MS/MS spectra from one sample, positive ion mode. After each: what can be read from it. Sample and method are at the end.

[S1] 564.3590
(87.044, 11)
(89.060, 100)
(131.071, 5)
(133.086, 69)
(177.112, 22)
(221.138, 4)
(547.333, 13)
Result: Level 2: dodecaethylene glycol | C24H50O13 | [M+NH4]+ | OCCOCCOCCOCCOCCOCCOCCOCCOCCOCCOCCOCCO. Compound class: Organic oxygen compounds > Organooxygen compounds. RT = 195 s.
Peaks: 87.044 C4H7O2+; 89.060 C4H9O2+ (piece *CCOCCO); 131.071 C6H11O3+; 133.086 C6H13O3+ (piece *CCOCCOCCO); 177.112 C8H17O4+ (piece *CCOCCOCCOCCO); 221.138 C10H21O5+ (piece *CCOCCOCCOCCOCCO); 547.333 C24H51O13+ (loss of NH3)

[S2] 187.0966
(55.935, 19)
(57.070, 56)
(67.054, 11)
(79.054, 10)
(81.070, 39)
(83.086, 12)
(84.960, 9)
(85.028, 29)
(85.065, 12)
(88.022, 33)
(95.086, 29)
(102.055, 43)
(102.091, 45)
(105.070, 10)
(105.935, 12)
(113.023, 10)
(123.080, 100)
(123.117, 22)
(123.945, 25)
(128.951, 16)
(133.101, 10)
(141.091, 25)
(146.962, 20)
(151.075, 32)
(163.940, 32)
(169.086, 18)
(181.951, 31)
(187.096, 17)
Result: Ion C9H15O4+, likely [M+H]+ of C9H14O4; structure open. RT = 159 s.
Peaks: 57.070 C4H9+; 67.054 C5H7+; 79.054 C6H7+; 81.070 C6H9+; 83.086 C6H11+; 85.028 C4H5O2+; 85.065 C5H9O+; 95.086 C7H11+ (loss of C2H4O4); 105.070 C8H9+ (loss of CH6O4); 113.023 C5H5O3+ (loss of C4H10O); 123.080 C8H11O+ (loss of CH2O2 + H2O); 141.091 C8H13O2+ (loss of CH2O2); 151.075 C9H11O2+ (loss of 2 H2O); 169.086 C9H13O3+ (loss of H2O); 187.096 C9H15O4+ (precursor)

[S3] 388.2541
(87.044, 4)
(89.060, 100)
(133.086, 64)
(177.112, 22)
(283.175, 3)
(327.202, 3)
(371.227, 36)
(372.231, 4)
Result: Octaethylene glycol, OCCOCCOCCOCCOCCOCCOCCOCCO; C16H34O9, [M+NH4]+. No standard was run. Class: Organooxygen compounds. RT = 158 s.
Chance of each structure for C16H34O9 [M+NH4]+: Octaethylene glycol, OCCOCCOCCOCCOCCOCCOCCOCCO 91%; not listed 9%
Peaks: 89.060 C4H9O2+ (piece *CCOCCO); 133.086 C6H13O3+ (piece *CCOCCOCCO); 177.112 C8H17O4+ (piece *CCOCCOCCOCCO); 371.227 C16H35O9+ (loss of NH3)

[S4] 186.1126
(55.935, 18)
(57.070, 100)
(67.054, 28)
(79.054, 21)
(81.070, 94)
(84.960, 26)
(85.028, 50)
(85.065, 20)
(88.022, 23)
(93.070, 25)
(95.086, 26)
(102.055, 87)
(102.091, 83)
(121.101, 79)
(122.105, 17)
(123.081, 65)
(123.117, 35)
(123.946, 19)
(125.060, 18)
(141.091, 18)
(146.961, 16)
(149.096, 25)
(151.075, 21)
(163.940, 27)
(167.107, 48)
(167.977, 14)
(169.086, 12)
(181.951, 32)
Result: Ion C9H16NO3+, likely [M+H]+ of C9H15NO3; structure open. RT = 157 s.
Chance of each structure for C9H15NO3 [M+H]+: 2-methyl-N-(3-oxobutanoyl)butanamide, CCC(C)C(=O)NC(=O)CC(C)=O 4%; N-(3-oxobutanoyl)pentanamide, CCCCC(=O)NC(=O)CC(C)=O 3%; CC(=O)CC(=O)NC(=O)CC(C)C (in silico) 3%; not listed 90%
Peaks: 57.070 C4H9+; 67.054 C5H7+; 79.054 C6H7+; 81.070 C6H9+; 85.028 C4H5O2+; 85.065 C5H9O+; 93.070 C7H9+ (loss of C2H7NO3); 95.086 C7H11+ (loss of C2H5NO3); 102.055 C4H8NO2+ (loss of C5H8O); 102.091 C5H12NO+ (loss of C4H4O2); 123.081 C8H11O+ (loss of CH5NO2); 125.060 C7H9O2+ (loss of C2H7NO); 141.091 C8H13O2+ (loss of CH3NO); 151.075 C9H11O2+ (loss of H2O + NH3); 169.086 C9H13O3+ (loss of NH3)

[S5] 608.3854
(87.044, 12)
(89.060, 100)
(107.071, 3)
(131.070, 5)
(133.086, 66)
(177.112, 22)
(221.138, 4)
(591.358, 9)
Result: [M+NH4]+ of C26H54O14. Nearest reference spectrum HO-PEG13-OH, OCCOCCOCCOCCOCCOCCOCCOCCOCCOCCOCCOCCOCCO; the fit is partial, so an isomer is as likely. RT = 200 s.
Peaks: 87.044 C4H7O2+; 89.060 C4H9O2+; 133.086 C6H13O3+; 177.112 C8H17O4+; 221.138 C10H21O5+

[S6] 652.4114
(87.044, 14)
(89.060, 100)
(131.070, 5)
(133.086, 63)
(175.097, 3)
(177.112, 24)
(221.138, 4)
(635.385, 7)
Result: [M+NH4]+ of C28H58O15. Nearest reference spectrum HO-PEG14-OH, C(COCCOCCOCCOCCOCCOCCOCCO)OCCOCCOCCOCCOCCOCCO; the fit is partial, so an isomer is as likely. RT = 204 s.
Peaks: 87.044 C4H7O2+; 89.060 C4H9O2+; 131.070 C6H11O3+; 133.086 C6H13O3+; 175.097 C8H15O4+; 177.112 C8H17O4+; 221.138 C10H21O5+; 635.385 C28H59O15+ (loss of NH3)

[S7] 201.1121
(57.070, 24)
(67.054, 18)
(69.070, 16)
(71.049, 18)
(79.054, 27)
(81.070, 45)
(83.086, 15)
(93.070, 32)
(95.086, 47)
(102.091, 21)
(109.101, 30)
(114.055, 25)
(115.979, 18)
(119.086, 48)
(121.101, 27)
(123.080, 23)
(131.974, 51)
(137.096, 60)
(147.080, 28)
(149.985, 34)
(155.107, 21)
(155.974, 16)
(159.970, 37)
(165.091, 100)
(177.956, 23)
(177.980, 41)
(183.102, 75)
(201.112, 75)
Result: Ion formula C10H17O4+; adduct and structure open. RT = 100 s.
Peaks: 57.070 C4H9+; 67.054 C5H7+; 69.070 C5H9+; 71.049 C4H7O+; 79.054 C6H7+; 81.070 C6H9+; 83.086 C6H11+; 93.070 C7H9+; 95.086 C7H11+; 109.101 C8H13+ (loss of C2H4O4); 119.086 C9H11+ (loss of CH6O4); 121.101 C9H13+ (loss of CH4O4); 123.080 C8H11O+ (loss of C2H6O3); 137.096 C9H13O+ (loss of CH2O2 + H2O); 147.080 C10H11O+ (loss of 3 H2O); 155.107 C9H15O2+ (loss of CH2O2); 165.091 C10H13O2+ (loss of 2 H2O); 183.102 C10H15O3+ (loss of H2O); 201.112 C10H17O4+ (precursor)

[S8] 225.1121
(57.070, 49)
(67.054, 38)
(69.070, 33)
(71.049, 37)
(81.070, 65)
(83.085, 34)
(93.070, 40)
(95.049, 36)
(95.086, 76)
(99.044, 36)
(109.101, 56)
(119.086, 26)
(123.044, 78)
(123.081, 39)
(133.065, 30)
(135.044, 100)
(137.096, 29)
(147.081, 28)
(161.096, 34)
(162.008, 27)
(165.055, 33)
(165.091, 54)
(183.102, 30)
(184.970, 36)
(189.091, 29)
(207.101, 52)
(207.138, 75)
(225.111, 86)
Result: Ion formula C12H17O4+; adduct and structure open. RT = 105 s.
Peaks: 57.070 C4H9+; 67.054 C5H7+; 69.070 C5H9+; 71.049 C4H7O+; 81.070 C6H9+; 83.085 C6H11+; 93.070 C7H9+; 95.049 C6H7O+; 95.086 C7H11+; 99.044 C5H7O2+; 109.101 C8H13+; 119.086 C9H11+; 123.044 C7H7O2+; 123.081 C8H11O+; 133.065 C9H9O+ (loss of C3H8O3); 135.044 C8H7O2+ (loss of C4H10O2); 137.096 C9H13O+ (loss of C3H4O3); 147.081 C10H11O+ (loss of C2H6O3); 161.096 C11H13O+ (loss of CH2O2 + H2O); 165.055 C9H9O3+ (loss of C3H8O); 165.091 C10H13O2+ (loss of C2H4O2); 183.102 C10H15O3+ (loss of C2H2O); 189.091 C12H13O2+ (loss of 2 H2O); 207.101 C12H15O3+ (loss of H2O); 225.111 C12H17O4+ (precursor)

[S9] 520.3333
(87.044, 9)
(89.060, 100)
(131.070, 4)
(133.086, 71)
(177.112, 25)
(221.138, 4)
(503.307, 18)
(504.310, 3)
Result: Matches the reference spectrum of undecaethylene glycol. Formula C22H46O12, ion [M+NH4]+, structure OCCOCCOCCOCCOCCOCCOCCOCCOCCOCCOCCO. Class: Organic oxygen compounds > Organooxygen compounds. RT = 188 s.
Peaks: 87.044 C4H7O2+; 89.060 C4H9O2+ (piece *CCOCCO); 131.070 C6H11O3+; 133.086 C6H13O3+ (piece *CCOCCOCCO); 177.112 C8H17O4+ (piece *CCOCCOCCOCCO); 221.138 C10H21O5+ (piece *CCOCCOCCOCCOCCO); 503.307 C22H47O12+ (loss of NH3)

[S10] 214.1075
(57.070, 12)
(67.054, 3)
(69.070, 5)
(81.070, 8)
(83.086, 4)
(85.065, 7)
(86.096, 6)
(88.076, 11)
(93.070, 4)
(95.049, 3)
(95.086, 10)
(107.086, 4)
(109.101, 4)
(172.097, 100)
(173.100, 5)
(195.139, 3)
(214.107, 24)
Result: Ion formula C10H16NO4+; adduct and structure open. RT = 110 s.
Peaks: 57.070 C4H9+; 69.070 C5H9+; 81.070 C6H9+; 85.065 C5H9O+; 86.096 C5H12N+; 88.076 C4H10NO+; 93.070 C7H9+; 95.086 C7H11+; 172.097 C8H14NO3+ (loss of C2H2O); 214.107 C10H16NO4+ (precursor)

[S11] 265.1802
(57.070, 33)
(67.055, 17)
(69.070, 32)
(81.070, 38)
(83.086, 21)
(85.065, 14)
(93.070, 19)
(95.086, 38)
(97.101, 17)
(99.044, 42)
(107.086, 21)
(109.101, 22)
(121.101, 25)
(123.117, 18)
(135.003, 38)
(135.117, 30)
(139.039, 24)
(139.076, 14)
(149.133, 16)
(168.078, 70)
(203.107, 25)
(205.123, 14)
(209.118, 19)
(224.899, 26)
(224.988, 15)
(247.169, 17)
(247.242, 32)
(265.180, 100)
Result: Ion formula C16H25O3+; adduct and structure open. RT = 117 s.
Peaks: 57.070 C4H9+; 67.055 C5H7+; 69.070 C5H9+; 81.070 C6H9+; 83.086 C6H11+; 85.065 C5H9O+; 93.070 C7H9+; 95.086 C7H11+; 97.101 C7H13+; 99.044 C5H7O2+; 107.086 C8H11+; 109.101 C8H13+; 121.101 C9H13+; 123.117 C9H15+; 135.117 C10H15+; 139.039 C7H7O3+; 139.076 C8H11O2+; 149.133 C11H17+; 168.078 C9H12O3+•; 203.107 C13H15O2+ (loss of C3H10O); 205.123 C13H17O2+ (loss of C3H8O); 209.118 C12H17O3+ (loss of C4H8); 247.169 C16H23O2+ (loss of H2O); 265.180 C16H25O3+ (precursor)

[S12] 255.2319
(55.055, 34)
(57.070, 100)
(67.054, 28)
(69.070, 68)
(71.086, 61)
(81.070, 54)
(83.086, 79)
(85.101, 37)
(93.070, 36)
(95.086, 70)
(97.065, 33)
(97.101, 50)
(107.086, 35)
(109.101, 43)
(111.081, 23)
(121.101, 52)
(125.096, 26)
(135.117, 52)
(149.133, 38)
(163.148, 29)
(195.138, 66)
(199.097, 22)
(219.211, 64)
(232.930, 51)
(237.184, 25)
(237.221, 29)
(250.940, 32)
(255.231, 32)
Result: Ion formula C16H31O2+; adduct and structure open. Class: Fatty Acyls. RT = 86 s.
Peaks: 55.055 C4H7+; 57.070 C4H9+; 67.054 C5H7+; 69.070 C5H9+; 71.086 C5H11+; 81.070 C6H9+; 83.086 C6H11+; 85.101 C6H13+; 93.070 C7H9+; 95.086 C7H11+; 97.065 C6H9O+; 97.101 C7H13+; 107.086 C8H11+; 109.101 C8H13+; 111.081 C7H11O+; 121.101 C9H13+; 125.096 C8H13O+; 135.117 C10H15+; 219.211 C16H27+ (loss of 2 H2O); 237.221 C16H29O+ (loss of H2O); 255.231 C16H31O2+ (precursor)

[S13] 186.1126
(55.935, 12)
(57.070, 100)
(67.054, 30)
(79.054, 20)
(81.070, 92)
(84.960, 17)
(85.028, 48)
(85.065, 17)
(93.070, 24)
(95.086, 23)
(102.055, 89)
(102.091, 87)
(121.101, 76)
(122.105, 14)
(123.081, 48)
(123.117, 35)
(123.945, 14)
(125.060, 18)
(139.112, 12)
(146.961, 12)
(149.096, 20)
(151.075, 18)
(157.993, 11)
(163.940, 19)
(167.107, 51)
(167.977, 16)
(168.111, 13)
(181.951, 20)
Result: Ion C9H16NO3+, likely [M+H]+ of C9H15NO3; structure open. RT = 82 s.
Chance of each structure for C9H15NO3 [M+H]+: 2-methyl-N-(3-oxobutanoyl)butanamide, CCC(C)C(=O)NC(=O)CC(C)=O 4%; N-(3-oxobutanoyl)pentanamide, CCCCC(=O)NC(=O)CC(C)=O 3%; CC(=O)CC(=O)NC(=O)CC(C)C (in silico) 3%; not listed 90%
Peaks: 57.070 C4H9+; 67.054 C5H7+; 79.054 C6H7+; 81.070 C6H9+; 85.028 C4H5O2+; 85.065 C5H9O+; 93.070 C7H9+ (loss of C2H7NO3); 95.086 C7H11+ (loss of C2H5NO3); 102.055 C4H8NO2+ (loss of C5H8O); 102.091 C5H12NO+ (loss of C4H4O2); 123.081 C8H11O+ (loss of CH5NO2); 125.060 C7H9O2+ (loss of C2H7NO); 151.075 C9H11O2+ (loss of H2O + NH3)

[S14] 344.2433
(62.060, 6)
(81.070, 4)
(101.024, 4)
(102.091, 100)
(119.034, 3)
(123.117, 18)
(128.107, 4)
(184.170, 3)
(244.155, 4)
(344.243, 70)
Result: Ion formula C18H34NO5+; adduct and structure open. Class: Fatty Acyls. RT = 205 s.
Peaks: 62.060 C2H8NO+; 101.024 C4H5O3+; 102.091 C5H12NO+; 123.117 C9H15+; 128.107 C7H14NO+; 244.155 C12H22NO4+; 344.243 C18H34NO5+ (precursor)

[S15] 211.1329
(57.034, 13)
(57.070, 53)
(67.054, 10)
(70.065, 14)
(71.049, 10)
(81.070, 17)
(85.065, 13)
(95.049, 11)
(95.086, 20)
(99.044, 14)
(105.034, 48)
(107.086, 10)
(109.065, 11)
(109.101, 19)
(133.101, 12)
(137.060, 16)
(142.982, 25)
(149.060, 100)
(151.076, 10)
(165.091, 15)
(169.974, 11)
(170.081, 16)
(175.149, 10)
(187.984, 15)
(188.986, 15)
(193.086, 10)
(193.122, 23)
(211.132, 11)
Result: Precursor ion composition C12H19O3+; no structure assigned. RT = 163 s.
Peaks: 57.034 C3H5O+; 57.070 C4H9+; 67.054 C5H7+; 71.049 C4H7O+; 81.070 C6H9+; 85.065 C5H9O+; 95.049 C6H7O+; 95.086 C7H11+; 99.044 C5H7O2+; 105.034 C7H5O+; 107.086 C8H11+; 109.065 C7H9O+; 109.101 C8H13+; 133.101 C10H13+ (loss of C2H6O3); 137.060 C8H9O2+ (loss of C4H10O); 149.060 C9H9O2+ (loss of C3H10O); 151.076 C9H11O2+ (loss of C3H8O); 165.091 C10H13O2+ (loss of C2H6O); 193.122 C12H17O2+ (loss of H2O); 211.132 C12H19O3+ (precursor)

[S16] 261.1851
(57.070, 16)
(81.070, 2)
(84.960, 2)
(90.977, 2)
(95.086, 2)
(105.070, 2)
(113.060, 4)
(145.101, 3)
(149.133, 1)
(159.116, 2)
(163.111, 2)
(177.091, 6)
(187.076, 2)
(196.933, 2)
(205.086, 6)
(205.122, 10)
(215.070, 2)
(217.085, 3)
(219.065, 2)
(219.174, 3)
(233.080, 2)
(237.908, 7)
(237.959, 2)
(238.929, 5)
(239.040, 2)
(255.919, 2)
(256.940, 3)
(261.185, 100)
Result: Ion formula C17H25O2+; adduct and structure open. RT = 81 s.
Peaks: 57.070 C4H9+; 81.070 C6H9+; 95.086 C7H11+; 105.070 C8H9+; 113.060 C6H9O2+; 145.101 C11H13+; 149.133 C11H17+; 159.116 C12H15+; 163.111 C11H15O+ (loss of C6H10O); 177.091 C11H13O2+ (loss of C6H12); 205.122 C13H17O2+ (loss of C4H8); 219.174 C15H23O+ (loss of C2H2O); 261.185 C17H25O2+ (precursor)

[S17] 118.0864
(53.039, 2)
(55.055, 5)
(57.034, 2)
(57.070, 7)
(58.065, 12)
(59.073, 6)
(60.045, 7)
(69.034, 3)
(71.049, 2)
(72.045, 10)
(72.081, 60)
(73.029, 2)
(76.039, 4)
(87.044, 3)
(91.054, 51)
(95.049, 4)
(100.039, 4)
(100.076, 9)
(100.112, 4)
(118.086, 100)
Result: Ion formula C5H12NO2+; adduct and structure open. RT = 180 s.
Peaks: 55.055 C4H7+ (loss of CH5NO2); 57.070 C4H9+ (loss of CH3NO2); 58.065 C3H8N+ (loss of C2H4O2); 60.045 C2H6NO+ (loss of C3H6O); 69.034 C4H5O+ (loss of CH7NO); 72.045 C3H6NO+ (loss of C2H6O); 72.081 C4H10N+ (loss of CH2O2); 73.029 C3H5O2+ (loss of C2H7N); 76.039 C2H6NO2+ (loss of C3H6); 87.044 C4H7O2+ (loss of CH5N); 100.076 C5H10NO+ (loss of H2O); 118.086 C5H12NO2+ (precursor)

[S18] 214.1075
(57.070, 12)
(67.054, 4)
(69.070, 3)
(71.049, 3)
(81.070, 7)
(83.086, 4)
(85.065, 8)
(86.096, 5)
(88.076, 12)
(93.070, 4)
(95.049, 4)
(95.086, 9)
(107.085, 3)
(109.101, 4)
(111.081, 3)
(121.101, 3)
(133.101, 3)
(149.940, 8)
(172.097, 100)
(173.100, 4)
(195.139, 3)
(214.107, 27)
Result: Ion formula C10H16NO4+; adduct and structure open. RT = 154 s.
Peaks: 57.070 C4H9+; 81.070 C6H9+; 85.065 C5H9O+; 86.096 C5H12N+; 88.076 C4H10NO+; 95.086 C7H11+; 172.097 C8H14NO3+ (loss of C2H2O); 214.107 C10H16NO4+ (precursor)

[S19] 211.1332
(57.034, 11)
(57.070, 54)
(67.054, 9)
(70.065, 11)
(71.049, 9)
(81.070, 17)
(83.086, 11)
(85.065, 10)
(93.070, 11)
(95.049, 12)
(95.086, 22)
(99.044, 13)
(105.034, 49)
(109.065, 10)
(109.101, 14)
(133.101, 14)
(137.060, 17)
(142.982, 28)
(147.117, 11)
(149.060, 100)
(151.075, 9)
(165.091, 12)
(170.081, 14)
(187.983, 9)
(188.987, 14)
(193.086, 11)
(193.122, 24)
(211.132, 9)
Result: The ion is best explained as C12H19O3+. RT = 129 s.
Peaks: 57.034 C3H5O+; 57.070 C4H9+; 67.054 C5H7+; 71.049 C4H7O+; 81.070 C6H9+; 83.086 C6H11+; 85.065 C5H9O+; 93.070 C7H9+; 95.049 C6H7O+; 95.086 C7H11+; 99.044 C5H7O2+; 105.034 C7H5O+; 109.065 C7H9O+; 109.101 C8H13+; 133.101 C10H13+ (loss of C2H6O3); 137.060 C8H9O2+ (loss of C4H10O); 147.117 C11H15+ (loss of CH2O2 + H2O); 149.060 C9H9O2+ (loss of C3H10O); 151.075 C9H11O2+ (loss of C3H8O); 165.091 C10H13O2+ (loss of C2H6O); 193.122 C12H17O2+ (loss of H2O); 211.132 C12H19O3+ (precursor)

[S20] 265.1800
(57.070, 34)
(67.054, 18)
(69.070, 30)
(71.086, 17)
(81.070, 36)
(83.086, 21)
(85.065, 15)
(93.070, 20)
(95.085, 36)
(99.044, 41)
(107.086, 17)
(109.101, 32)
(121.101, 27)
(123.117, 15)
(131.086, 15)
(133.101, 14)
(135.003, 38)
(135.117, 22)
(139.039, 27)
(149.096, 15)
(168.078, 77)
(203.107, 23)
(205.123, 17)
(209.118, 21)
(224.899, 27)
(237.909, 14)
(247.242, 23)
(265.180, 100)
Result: Ion formula C16H25O3+; adduct and structure open. RT = 87 s.
Peaks: 57.070 C4H9+; 67.054 C5H7+; 69.070 C5H9+; 71.086 C5H11+; 81.070 C6H9+; 83.086 C6H11+; 85.065 C5H9O+; 93.070 C7H9+; 95.085 C7H11+; 99.044 C5H7O2+; 107.086 C8H11+; 109.101 C8H13+; 121.101 C9H13+; 123.117 C9H15+; 131.086 C10H11+; 133.101 C10H13+; 135.117 C10H15+; 139.039 C7H7O3+; 149.096 C10H13O+; 168.078 C9H12O3+•; 203.107 C13H15O2+ (loss of C3H10O); 205.123 C13H17O2+ (loss of C3H8O); 209.118 C12H17O3+ (loss of C4H8); 265.180 C16H25O3+ (precursor)

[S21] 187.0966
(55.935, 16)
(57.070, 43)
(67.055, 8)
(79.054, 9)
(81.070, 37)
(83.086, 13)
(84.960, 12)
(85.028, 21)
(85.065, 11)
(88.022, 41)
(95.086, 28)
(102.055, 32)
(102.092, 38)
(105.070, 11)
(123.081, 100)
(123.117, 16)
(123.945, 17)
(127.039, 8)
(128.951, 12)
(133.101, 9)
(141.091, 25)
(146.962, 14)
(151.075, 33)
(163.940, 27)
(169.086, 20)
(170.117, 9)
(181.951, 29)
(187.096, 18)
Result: Ion C9H15O4+, likely [M+H]+ of C9H14O4; structure open. RT = 205 s.
Peaks: 57.070 C4H9+; 67.055 C5H7+; 79.054 C6H7+; 81.070 C6H9+; 83.086 C6H11+; 85.028 C4H5O2+; 85.065 C5H9O+; 95.086 C7H11+ (loss of C2H4O4); 105.070 C8H9+ (loss of CH6O4); 123.081 C8H11O+ (loss of CH2O2 + H2O); 127.039 C6H7O3+ (loss of C3H8O); 141.091 C8H13O2+ (loss of CH2O2); 151.075 C9H11O2+ (loss of 2 H2O); 169.086 C9H13O3+ (loss of H2O); 187.096 C9H15O4+ (precursor)

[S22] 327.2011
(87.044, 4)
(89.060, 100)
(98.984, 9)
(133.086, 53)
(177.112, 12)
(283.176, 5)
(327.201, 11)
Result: heptaethylene glycol, OCCOCCOCCOCCOCCOCCOCCO; C14H30O8, [M+H]+. No standard was run. Class: Organooxygen compounds. RT = 125 s.
Chance of each structure for C14H30O8 [M+H]+: heptaethylene glycol, OCCOCCOCCOCCOCCOCCOCCO 97%; not listed 3%
Peaks: 87.044 C4H7O2+; 89.060 C4H9O2+ (piece *CCOCCO); 133.086 C6H13O3+ (piece *CCOCCOCCO); 177.112 C8H17O4+ (piece *CCOCCOCCOCCO); 283.176 C12H27O7+ (loss of C2H4O); 327.201 C14H31O8+ (precursor)

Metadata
Acquired on: Q Exactive
This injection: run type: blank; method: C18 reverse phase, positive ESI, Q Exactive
Study: Chemical and Genetic Fungal Diversity
